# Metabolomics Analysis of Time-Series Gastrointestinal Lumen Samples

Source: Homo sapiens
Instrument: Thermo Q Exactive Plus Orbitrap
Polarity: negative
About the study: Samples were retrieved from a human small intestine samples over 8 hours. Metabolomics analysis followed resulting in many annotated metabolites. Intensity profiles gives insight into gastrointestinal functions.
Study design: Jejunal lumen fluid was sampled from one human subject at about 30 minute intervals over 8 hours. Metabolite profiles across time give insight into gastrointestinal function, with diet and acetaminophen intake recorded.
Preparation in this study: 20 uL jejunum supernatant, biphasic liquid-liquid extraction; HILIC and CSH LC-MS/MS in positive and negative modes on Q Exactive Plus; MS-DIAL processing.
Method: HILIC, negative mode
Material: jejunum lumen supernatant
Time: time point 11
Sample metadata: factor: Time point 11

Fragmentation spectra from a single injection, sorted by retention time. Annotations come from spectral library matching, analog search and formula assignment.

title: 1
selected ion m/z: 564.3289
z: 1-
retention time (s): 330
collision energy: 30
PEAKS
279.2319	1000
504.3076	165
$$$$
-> Likely formula C26H50NO7P ([M+HCOO]-, ion C27H51NO9P-).
Peaks: 279.2319 C18H31O2-; 504.3076 C25H47NO7P- (C2H4O2 lost)

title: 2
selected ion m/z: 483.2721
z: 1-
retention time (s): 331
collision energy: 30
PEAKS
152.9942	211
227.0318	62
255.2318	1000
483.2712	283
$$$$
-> Fragments are those of a lysophosphatidylglycerol. Mass fits LPG 16:0, C22H45O9P, as [M-H]-. The spectrum gives chain length, not branching or attachment site.
Peaks: 152.9942 C3H6O5P-; 255.2318 C16H31O2-; 483.2712 C22H44O9P- (precursor)

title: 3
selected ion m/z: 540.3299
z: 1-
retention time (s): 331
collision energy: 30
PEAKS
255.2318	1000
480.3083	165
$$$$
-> Fragments are those of a lysophosphatidylcholine. Mass fits LPC 16:0, C24H50NO7P, as [M+HCOO]-. The spectrum gives chain length, not branching or attachment site.
Peaks: 255.2318 C16H31O2-; 480.3083 C23H47NO7P- (C2H4O2 lost)

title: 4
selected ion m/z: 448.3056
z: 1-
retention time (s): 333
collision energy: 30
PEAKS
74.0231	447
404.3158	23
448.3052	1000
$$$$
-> Composition C26H42NO5-; not identified further. Class: Steroids and steroid derivatives.
Peaks: 74.0231 C2H4NO2-; 404.3158 C25H42NO3- (CO2 lost); 448.3052 C26H42NO5- (precursor)

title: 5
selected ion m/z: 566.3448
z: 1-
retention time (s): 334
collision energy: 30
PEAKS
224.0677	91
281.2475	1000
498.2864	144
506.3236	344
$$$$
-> Level 3: LPC 18:1 | C26H52NO7P | [M+HCOO]-. The chain is known only by its carbons and double bonds.
Peaks: 224.0677 C7H15NO5P-; 281.2475 C18H33O2-; 506.3236 C25H49NO7P- (C2H4O2 lost)

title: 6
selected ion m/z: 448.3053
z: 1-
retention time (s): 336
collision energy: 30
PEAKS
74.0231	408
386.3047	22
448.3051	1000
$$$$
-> Composition C26H42NO5-; not identified further.
Peaks: 74.0231 C2H4NO2-; 386.3047 C25H40NO2- (CH2O3 lost); 448.3051 C26H42NO5- (precursor)

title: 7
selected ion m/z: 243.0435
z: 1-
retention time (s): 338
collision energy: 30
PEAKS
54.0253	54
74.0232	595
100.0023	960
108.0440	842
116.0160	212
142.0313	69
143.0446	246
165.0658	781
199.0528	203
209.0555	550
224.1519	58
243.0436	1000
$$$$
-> Likely formula C9H12N2O4S ([M-H]-, ion C9H11N2O4S-).
Possible structures for C9H12N2O4S [M-H]- (probability): O=C(O)CNC(=O)C1CSC2CCC(=O)N21 (in silico), p=0.20; other, p=0.80
Peaks: 74.0232 C2H4NO2-; 100.0023 C3H2NO3-; 108.0440 C6H6NO-; 116.0160 C4H6NOS-; 142.0313 C6H8NOS-; 143.0446 C5H7N2O3- (C4H4OS lost); 165.0658 C8H9N2O2- (CH2O2S lost); 199.0528 C8H11N2O2S- (CO2 lost); 209.0555 C9H9N2O4- (H2S lost); 243.0436 C9H11N2O4S- (precursor)

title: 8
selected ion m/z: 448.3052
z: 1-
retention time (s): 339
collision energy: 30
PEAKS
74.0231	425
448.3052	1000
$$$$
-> Composition C26H42NO5-; not identified further.
Peaks: 74.0231 C2H4NO2-; 448.3052 C26H42NO5- (precursor)

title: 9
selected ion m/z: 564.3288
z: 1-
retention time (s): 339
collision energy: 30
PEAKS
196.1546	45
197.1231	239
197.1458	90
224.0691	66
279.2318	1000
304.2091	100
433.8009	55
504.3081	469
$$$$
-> Lipid: LPC 18:2 (C26H50NO7P, [M+HCOO]-). The chain is known only by its carbons and double bonds.
Peaks: 224.0691 C14H10NO2-; 279.2318 C18H31O2-; 304.2091 C15H30NO5-; 504.3081 C25H47NO7P- (C2H4O2 lost)

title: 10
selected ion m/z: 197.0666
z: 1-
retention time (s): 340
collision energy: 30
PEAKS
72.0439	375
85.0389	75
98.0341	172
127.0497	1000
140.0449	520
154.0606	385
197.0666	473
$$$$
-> Neutral formula C7H10N4O3 ([M-H]-); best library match 5-Acetylamino-6-amino-3-methyluracil, SMILES CC(=O)Nc1c(N)[nH]c(=O)n(C)c1=O. Isomers are not excluded.
Peaks: 72.0439 C3H6NO-; 85.0389 C3H5N2O-; 98.0341 C3H4N3O- (C4H5NO2 lost); 127.0497 C5H7N2O2- (C2H2N2O lost); 140.0449 C5H6N3O2- (piece *c1c(N)[nH]c(=O)n(C)c1=O); 154.0606 C6H8N3O2- (HNCO lost); 197.0666 C7H9N4O3- (precursor)

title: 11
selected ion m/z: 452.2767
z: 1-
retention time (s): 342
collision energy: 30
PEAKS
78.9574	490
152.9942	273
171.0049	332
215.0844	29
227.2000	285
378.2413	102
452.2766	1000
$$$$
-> Composition C21H43NO7P-; not identified further. Class: Glycerophospholipids.
Peaks: 78.9574 O3P-; 152.9942 C3H6O5P-; 171.0049 C3H8O6P-; 227.2000 C14H27O2-; 452.2766 C21H43NO7P- (precursor)

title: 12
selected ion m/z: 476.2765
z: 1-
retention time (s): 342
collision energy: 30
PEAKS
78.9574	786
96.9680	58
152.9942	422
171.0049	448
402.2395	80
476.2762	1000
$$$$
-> Composition C23H43NO7P-; not identified further.
Peaks: 78.9574 O3P-; 96.9680 H2O4P-; 152.9942 C3H6O5P-; 171.0049 C3H8O6P-; 402.2395 C20H37NO5P- (C3H6O2 lost); 476.2762 C23H43NO7P- (precursor)
